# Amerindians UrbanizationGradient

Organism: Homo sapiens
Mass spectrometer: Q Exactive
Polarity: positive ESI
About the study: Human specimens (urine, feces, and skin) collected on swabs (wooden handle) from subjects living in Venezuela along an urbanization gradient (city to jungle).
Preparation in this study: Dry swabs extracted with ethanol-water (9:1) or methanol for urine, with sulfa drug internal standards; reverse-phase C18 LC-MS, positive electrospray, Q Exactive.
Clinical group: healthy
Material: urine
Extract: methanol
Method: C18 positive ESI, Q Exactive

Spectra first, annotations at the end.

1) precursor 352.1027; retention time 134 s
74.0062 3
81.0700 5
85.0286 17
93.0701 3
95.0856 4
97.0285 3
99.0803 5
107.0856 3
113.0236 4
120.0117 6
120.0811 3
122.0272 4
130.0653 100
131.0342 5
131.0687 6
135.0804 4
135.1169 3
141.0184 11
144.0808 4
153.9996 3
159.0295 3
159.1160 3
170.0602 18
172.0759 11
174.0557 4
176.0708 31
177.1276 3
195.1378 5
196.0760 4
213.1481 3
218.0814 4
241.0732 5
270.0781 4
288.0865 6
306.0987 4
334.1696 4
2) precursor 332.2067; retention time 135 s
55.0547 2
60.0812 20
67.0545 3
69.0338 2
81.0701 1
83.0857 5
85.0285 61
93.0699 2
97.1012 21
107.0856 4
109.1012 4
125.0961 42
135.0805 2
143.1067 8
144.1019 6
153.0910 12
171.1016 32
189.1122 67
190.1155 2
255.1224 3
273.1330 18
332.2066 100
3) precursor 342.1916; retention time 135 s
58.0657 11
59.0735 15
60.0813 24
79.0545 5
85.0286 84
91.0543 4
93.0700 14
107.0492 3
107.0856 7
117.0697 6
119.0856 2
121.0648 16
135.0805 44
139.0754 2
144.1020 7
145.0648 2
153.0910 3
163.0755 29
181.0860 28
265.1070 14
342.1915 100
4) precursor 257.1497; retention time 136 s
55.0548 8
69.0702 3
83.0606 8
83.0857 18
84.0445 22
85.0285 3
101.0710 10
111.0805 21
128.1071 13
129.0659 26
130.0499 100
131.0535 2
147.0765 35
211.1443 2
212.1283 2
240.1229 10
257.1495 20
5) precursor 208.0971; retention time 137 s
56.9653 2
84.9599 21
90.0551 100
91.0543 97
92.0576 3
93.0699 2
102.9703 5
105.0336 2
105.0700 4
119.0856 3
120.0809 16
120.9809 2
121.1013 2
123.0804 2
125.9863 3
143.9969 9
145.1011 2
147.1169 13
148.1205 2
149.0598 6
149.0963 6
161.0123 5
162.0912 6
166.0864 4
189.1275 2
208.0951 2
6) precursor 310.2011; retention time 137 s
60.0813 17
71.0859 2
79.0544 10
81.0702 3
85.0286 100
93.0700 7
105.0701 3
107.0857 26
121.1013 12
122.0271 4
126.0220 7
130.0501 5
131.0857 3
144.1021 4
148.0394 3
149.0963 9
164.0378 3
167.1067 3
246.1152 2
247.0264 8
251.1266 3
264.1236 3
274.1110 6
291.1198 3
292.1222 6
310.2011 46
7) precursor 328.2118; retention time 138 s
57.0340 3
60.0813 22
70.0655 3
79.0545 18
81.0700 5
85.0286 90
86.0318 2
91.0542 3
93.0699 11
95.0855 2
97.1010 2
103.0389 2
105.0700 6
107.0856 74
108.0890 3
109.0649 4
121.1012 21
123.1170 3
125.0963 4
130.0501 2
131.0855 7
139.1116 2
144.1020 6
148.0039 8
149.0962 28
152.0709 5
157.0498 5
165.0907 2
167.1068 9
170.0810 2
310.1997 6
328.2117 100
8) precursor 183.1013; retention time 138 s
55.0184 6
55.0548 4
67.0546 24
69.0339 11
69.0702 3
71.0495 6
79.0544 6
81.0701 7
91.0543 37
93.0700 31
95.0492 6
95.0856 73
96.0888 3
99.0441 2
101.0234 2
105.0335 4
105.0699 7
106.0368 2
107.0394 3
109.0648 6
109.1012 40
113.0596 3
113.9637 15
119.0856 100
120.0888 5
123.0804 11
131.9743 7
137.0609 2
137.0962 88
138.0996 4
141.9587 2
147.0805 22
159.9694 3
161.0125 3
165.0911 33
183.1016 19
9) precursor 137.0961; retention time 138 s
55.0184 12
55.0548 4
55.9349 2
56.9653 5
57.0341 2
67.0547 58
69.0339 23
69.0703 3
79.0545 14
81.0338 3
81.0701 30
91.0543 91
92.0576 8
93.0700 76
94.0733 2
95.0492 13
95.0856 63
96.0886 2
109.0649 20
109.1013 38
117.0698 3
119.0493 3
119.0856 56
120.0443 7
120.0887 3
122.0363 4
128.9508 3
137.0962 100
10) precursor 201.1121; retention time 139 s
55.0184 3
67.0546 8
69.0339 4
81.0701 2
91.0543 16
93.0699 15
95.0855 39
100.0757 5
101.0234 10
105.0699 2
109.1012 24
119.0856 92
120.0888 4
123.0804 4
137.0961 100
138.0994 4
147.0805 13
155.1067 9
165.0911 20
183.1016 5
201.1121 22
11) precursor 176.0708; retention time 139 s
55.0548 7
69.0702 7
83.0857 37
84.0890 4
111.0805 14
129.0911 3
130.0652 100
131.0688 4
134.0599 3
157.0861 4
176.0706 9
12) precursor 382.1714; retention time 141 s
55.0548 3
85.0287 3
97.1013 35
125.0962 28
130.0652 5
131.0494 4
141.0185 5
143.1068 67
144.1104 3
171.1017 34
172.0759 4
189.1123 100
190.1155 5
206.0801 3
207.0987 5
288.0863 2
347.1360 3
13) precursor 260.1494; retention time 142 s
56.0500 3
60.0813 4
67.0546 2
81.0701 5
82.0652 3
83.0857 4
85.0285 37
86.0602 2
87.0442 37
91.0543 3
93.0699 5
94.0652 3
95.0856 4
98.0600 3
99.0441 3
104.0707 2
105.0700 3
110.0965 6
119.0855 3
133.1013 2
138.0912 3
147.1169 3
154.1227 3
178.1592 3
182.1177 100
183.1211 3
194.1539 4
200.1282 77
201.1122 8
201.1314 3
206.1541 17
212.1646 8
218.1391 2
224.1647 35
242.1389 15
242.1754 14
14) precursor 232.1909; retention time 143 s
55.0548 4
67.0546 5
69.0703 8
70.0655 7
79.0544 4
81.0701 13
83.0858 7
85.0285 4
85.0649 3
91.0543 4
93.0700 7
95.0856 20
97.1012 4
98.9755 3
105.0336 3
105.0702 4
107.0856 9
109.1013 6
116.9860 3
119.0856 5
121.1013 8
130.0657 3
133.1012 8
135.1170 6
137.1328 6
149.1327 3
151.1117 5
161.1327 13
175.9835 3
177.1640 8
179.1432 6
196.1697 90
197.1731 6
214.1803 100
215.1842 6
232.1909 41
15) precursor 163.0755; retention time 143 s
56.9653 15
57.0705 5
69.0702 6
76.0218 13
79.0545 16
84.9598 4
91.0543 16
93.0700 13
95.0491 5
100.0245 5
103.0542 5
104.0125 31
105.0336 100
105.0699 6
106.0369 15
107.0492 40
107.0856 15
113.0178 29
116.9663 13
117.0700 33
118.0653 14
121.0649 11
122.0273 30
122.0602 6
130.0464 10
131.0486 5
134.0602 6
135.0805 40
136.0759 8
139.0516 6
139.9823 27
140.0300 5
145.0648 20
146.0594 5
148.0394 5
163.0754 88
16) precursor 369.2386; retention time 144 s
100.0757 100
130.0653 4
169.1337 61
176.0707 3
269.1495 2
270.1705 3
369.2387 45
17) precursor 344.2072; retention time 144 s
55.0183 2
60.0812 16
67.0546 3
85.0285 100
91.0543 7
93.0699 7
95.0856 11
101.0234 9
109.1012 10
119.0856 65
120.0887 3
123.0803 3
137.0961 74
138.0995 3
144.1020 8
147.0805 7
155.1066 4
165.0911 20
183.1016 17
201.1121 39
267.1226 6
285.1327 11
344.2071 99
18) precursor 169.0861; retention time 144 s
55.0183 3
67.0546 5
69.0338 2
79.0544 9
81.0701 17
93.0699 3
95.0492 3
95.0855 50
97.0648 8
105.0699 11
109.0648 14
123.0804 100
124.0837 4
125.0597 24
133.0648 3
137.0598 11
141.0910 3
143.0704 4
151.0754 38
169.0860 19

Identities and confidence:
1 (352.1027): Ion formula C16H18NO8+; adduct and structure open.
Peak assignments: 306.0987: C15H16NO6+ (loss of CH2O2); 288.0865: C15H14NO5+ (loss of CH2O2 + H2O); 196.0760: C13H10NO+; 176.0708: C10H10NO2+; 172.0759: C11H10NO+; 170.0602: C11H8NO+; 141.0184: C6H5O4+; 135.0804: C9H11O+; 131.0342: C5H7O4+; 130.0653: C9H8N+; 99.0803: C6H11O+; 85.0286: C4H5O2+; 81.0700: C6H9+
2 (332.2067): acylcarnitine; CAR 9:1;O2; C16H29NO6; [M+H]+. The places of the oxygens and of any double bond are not determined.
Peak assignments: 332.2066: precursor; 273.1330: C13H21O6+ (loss of C3H9N); 255.1224: C13H19O5+ (loss of C3H11NO); 189.1122: C9H17O4+; 171.1016: C9H15O3+; 153.0910: C9H13O2+; 144.1019: C7H14NO2+; 143.1067: C8H15O2+; 125.0961: C8H13O+; 109.1012: C8H13+; 107.0856: C8H11+; 97.1012: C7H13+; 85.0285: C4H5O2+; 83.0857: C6H11+; 60.0812: C3H10N+
3 (342.1916): acylcarnitine; CAR 10:3;O2; C17H27NO6; [M+H]+.
Peak assignments: 342.1915: precursor; 265.1070: C14H17O5+ (loss of C3H11NO); 181.0860: C10H13O3+; 163.0755: C10H11O2+; 144.1020: C7H14NO2+; 135.0805: C9H11O+; 121.0648: C8H9O+; 117.0697: C9H9+; 107.0856: C8H11+; 107.0492: C7H7O+; 93.0700: C7H9+; 91.0543: C7H7+; 85.0286: C4H5O2+; 79.0545: C6H7+; 60.0813: C3H10N+; 58.0657: C3H8N+
4 (257.1497): Likely formula C12H20N2O4 ([M+H]+, ion C12H21N2O4+). Class: Carboxylic acids and derivatives.
Peak assignments: 257.1495: precursor; 240.1229: C12H18NO4+ (loss of NH3); 147.0765: C5H11N2O3+; 130.0499: C5H8NO3+; 129.0659: C5H9N2O2+; 128.1071: C7H14NO+; 111.0805: C7H11O+; 101.0710: C4H9N2O+; 84.0445: C4H6NO+; 83.0857: C6H11+; 83.0606: C4H7N2+; 55.0548: C4H7+
Ranked candidates for C12H20N2O4 [M+H]+: N(2)-[(2E)-3-methylhex-2-enoyl]-glutamine, CCCC(C)=CC(=O)NC(CCC(N)=O)C(=O)O: 17%; 5-amino-2-(hept-2-enoylamino)-5-oxopentanoic acid, CCCCC=CC(=O)NC(CCC(N)=O)C(=O)O (in silico): 6%; none of these: 77%
5 (208.0971): Likely formula C11H13NO3 ([M+H]+, ion C11H14NO3+).
Peak assignments: 208.0951: precursor; 166.0864: C9H12NO2+ (loss of C2H2O); 162.0912: C10H12NO+ (loss of CH2O2); 149.0963: C10H13O+ (loss of CHNO2); 149.0598: C9H9O2+ (loss of C2H5NO); 120.0809: C8H10N+ (loss of C3H4O3); 91.0543: C7H7+; 90.0551: C3H8NO2+
Ranked candidates for C11H13NO3 [M+H]+: phenylacetylalanine, CC(NC(=O)Cc1ccccc1)C(=O)O: 20%; none of these: 80%
6 (310.2011): [M+H]+ of CAR 10:3, C17H27NO4 (rule-based lipid annotation). The chain is known only by its carbons and double bonds.
Peak assignments: 310.2011: precursor; 149.0963: C10H13O+; 144.1021: C7H14NO2+; 130.0501: C5H8NO3+; 121.1013: C9H13+; 107.0857: C8H11+; 93.0700: C7H9+; 85.0286: C4H5O2+; 79.0544: C6H7+; 60.0813: C3H10N+
7 (328.2118): Fragments are those of a acylcarnitine. Mass fits CAR 10:2;O, C17H29NO5, as [M+H]+. The places of the oxygens and of any double bond are not determined.
Peak assignments: 328.2117: precursor; 310.1997: C17H28NO4+ (loss of H2O); 167.1068: C10H15O2+; 157.0498: C7H9O4+; 152.0709: C8H10NO2+; 149.0962: C10H13O+; 144.1020: C7H14NO2+; 131.0855: C10H11+; 125.0963: C8H13O+; 121.1012: C9H13+; 109.0649: C7H9O+; 107.0856: C8H11+; 105.0700: C8H9+; 93.0699: C7H9+; 85.0286: C4H5O2+; 81.0700: C6H9+; 79.0545: C6H7+; 60.0813: C3H10N+
8 (183.1013): Ion formula C10H15O3+; adduct and structure open. Possibly formed in the source.
Peak assignments: 183.1016: precursor; 165.0911: C10H13O2+ (loss of H2O); 147.0805: C10H11O+ (loss of 2 H2O); 137.0962: C9H13O+ (loss of CH2O2); 123.0804: C8H11O+ (loss of C2H4O2); 119.0856: C9H11+ (loss of CH2O2 + H2O); 109.1012: C8H13+ (loss of C2H2O3); 109.0648: C7H9O+ (loss of C3H6O2); 105.0699: C8H9+ (loss of C2H6O3); 105.0335: C7H5O+ (loss of C3H10O2); 95.0856: C7H11+ (loss of C3H4O3); 95.0492: C6H7O+ (loss of C4H8O2); 93.0700: C7H9+ (loss of C3H6O3); 91.0543: C7H7+ (loss of C3H8O3); 81.0701: C6H9+; 79.0544: C6H7+; 71.0495: C4H7O+; 69.0339: C4H5O+; 67.0546: C5H7+; 55.0184: C3H3O+
9 (137.0961): Ion formula C9H13O+; adduct and structure open.
Peak assignments: 137.0962: precursor; 119.0856: C9H11+ (loss of H2O); 109.1013: C8H13+ (loss of CO); 109.0649: C7H9O+ (loss of C2H4); 95.0856: C7H11+ (loss of C2H2O); 95.0492: C6H7O+ (loss of C3H6); 93.0700: C7H9+ (loss of C2H4O); 91.0543: C7H7+ (loss of C2H6O); 81.0701: C6H9+ (loss of C3H4O); 79.0545: C6H7+ (loss of C3H6O); 69.0339: C4H5O+ (loss of C5H8); 67.0547: C5H7+ (loss of C4H6O); 55.0548: C4H7+ (loss of C5H6O); 55.0184: C3H3O+ (loss of C6H10)
10 (201.1121): Ion formula C10H17O4+; adduct and structure open. Possibly formed in the source.
Peak assignments: 201.1121: precursor; 183.1016: C10H15O3+ (loss of H2O); 165.0911: C10H13O2+ (loss of 2 H2O); 155.1067: C9H15O2+ (loss of CH2O2); 147.0805: C10H11O+ (loss of 3 H2O); 137.0961: C9H13O+ (loss of CH2O2 + H2O); 119.0856: C9H11+ (loss of CH6O4); 109.1012: C8H13+ (loss of C2H4O4); 101.0234: C4H5O3+; 95.0855: C7H11+; 93.0699: C7H9+; 91.0543: C7H7+; 67.0546: C5H7+
11 (176.0708): Likely formula C10H9NO2 ([M+H]+, ion C10H10NO2+).
Peak assignments: 176.0706: precursor; 130.0652: C9H8N+ (loss of CH2O2); 55.0548: C4H7+
12 (382.1714): Likely formula C15H24O10 ([M+NH4]+, ion C15H28NO10+).
Peak assignments: 189.1123: C9H17O4+; 171.1017: C9H15O3+; 143.1068: C8H15O2+; 141.0185: C6H5O4+; 125.0962: C8H13O+; 97.1013: C7H13+
13 (260.1494): Ion formula C12H22NO5+; adduct and structure open.
Peak assignments: 242.1389: C12H20NO4+ (loss of H2O); 201.1122: C10H17O4+ (loss of C2H5NO); 200.1282: C10H18NO3+ (loss of C2H4O2); 182.1177: C10H16NO2+ (loss of C2H6O3); 110.0965: C7H12N+; 95.0856: C7H11+; 93.0699: C7H9+; 87.0442: C4H7O2+; 85.0285: C4H5O2+; 83.0857: C6H11+; 81.0701: C6H9+
14 (232.1909): Likely formula C12H25NO3 ([M+H]+, ion C12H26NO3+).
Peak assignments: 232.1909: precursor; 214.1803: C12H24NO2+ (loss of H2O); 196.1697: C12H22NO+ (loss of 2 H2O); 179.1432: C12H19O+ (loss of 2 H2O + NH3); 161.1327: C12H17+ (loss of H9NO3); 151.1117: C10H15O+ (loss of C2H11NO2); 137.1328: C10H17+ (loss of C2H9NO3); 135.1170: C10H15+ (loss of C2H11NO3); 133.1012: C10H13+ (loss of C2H13NO3); 121.1013: C9H13+; 119.0856: C9H11+; 109.1013: C8H13+; 107.0856: C8H11+; 105.0702: C8H9+; 97.1012: C7H13+; 95.0856: C7H11+; 93.0700: C7H9+; 85.0285: C4H5O2+; 83.0858: C6H11+; 81.0701: C6H9+; 70.0655: C4H8N+; 69.0703: C5H9+; 67.0546: C5H7+
15 (163.0755): Ion formula C10H11O2+; adduct and structure open.
Peak assignments: 163.0754: precursor; 145.0648: C10H9O+ (loss of H2O); 135.0805: C9H11O+ (loss of CO); 131.0486: C9H7O+ (loss of CH4O); 121.0649: C8H9O+ (loss of C2H2O); 117.0700: C9H9+ (loss of CH2O2); 107.0856: C8H11+ (loss of C2O2); 107.0492: C7H7O+ (loss of C3H4O); 105.0699: C8H9+ (loss of C2H2O2); 105.0336: C7H5O+ (loss of C3H6O); 103.0542: C8H7+ (loss of C2H4O2); 95.0491: C6H7O+ (loss of C4H4O); 93.0700: C7H9+ (loss of C3H2O2); 91.0543: C7H7+ (loss of C3H4O2); 79.0545: C6H7+ (loss of C4H4O2)
Ranked candidates for C10H10O2 [M+H]+: Benzoylacetone, CC(=O)CC(=O)c1ccccc1: 21%; 3-(4-methylpent-3-en-1-ynyl)-2H-furan-5-one, CC(C)=CC#CC1=CC(=O)OC1: 5%; 4a,5-dihydro-4H-naphthalene-1,3-dione, O=C1CC(=O)C2=CC=CCC2C1: 4%; none of these: 70%
16 (369.2386): Ion formula probably C19H33N2O5+.
Peak assignments: 369.2387: precursor; 169.1337: C9H17N2O+; 100.0757: C5H10NO+
17 (344.2072): CAR 10:2;O2, C17H29NO6, [M+H]+; acylcarnitine by its class-specific fragments. The places of the oxygens and of any double bond are not determined.
Peak assignments: 344.2071: precursor; 285.1327: C14H21O6+ (loss of C3H9N); 267.1226: C14H19O5+ (loss of C3H11NO); 201.1121: C10H17O4+; 183.1016: C10H15O3+; 165.0911: C10H13O2+; 147.0805: C10H11O+; 144.1020: C7H14NO2+; 137.0961: C9H13O+; 119.0856: C9H11+; 109.1012: C8H13+; 101.0234: C4H5O3+; 95.0856: C7H11+; 93.0699: C7H9+; 91.0543: C7H7+; 85.0285: C4H5O2+; 60.0812: C3H10N+
18 (169.0861): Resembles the [M+H]+ spectrum of Terrein (CCCC1CC(=O)C(=O)C1=O, m/z 155.0703); the precursor differs by +CH2. Likely C9H12O3, observed as [M+H]+. Probably one more CH2 (methylated form or homolog); the site is not known. The scaffold is a hypothesis.
Peak assignments: 169.0860: precursor; 151.0754: C9H11O2+ (loss of H2O); 141.0910: C8H13O2+ (loss of CO); 137.0598: C8H9O2+ (loss of CH4O); 133.0648: C9H9O+ (loss of 2 H2O); 125.0597: C7H9O2+ (loss of C2H4O); 123.0804: C8H11O+ (loss of CH2O2); 109.0648: C7H9O+ (loss of C2H4O2); 105.0699: C8H9+ (loss of CH2O2 + H2O); 97.0648: C6H9O+ (loss of C3H4O2); 95.0855: C7H11+ (loss of C2H2O3); 95.0492: C6H7O+ (loss of C3H6O2); 93.0699: C7H9+ (loss of C2H4O3); 81.0701: C6H9+ (loss of C3H4O3); 79.0544: C6H7+ (loss of C3H6O3); 69.0338: C4H5O+; 67.0546: C5H7+; 55.0183: C3H3O+
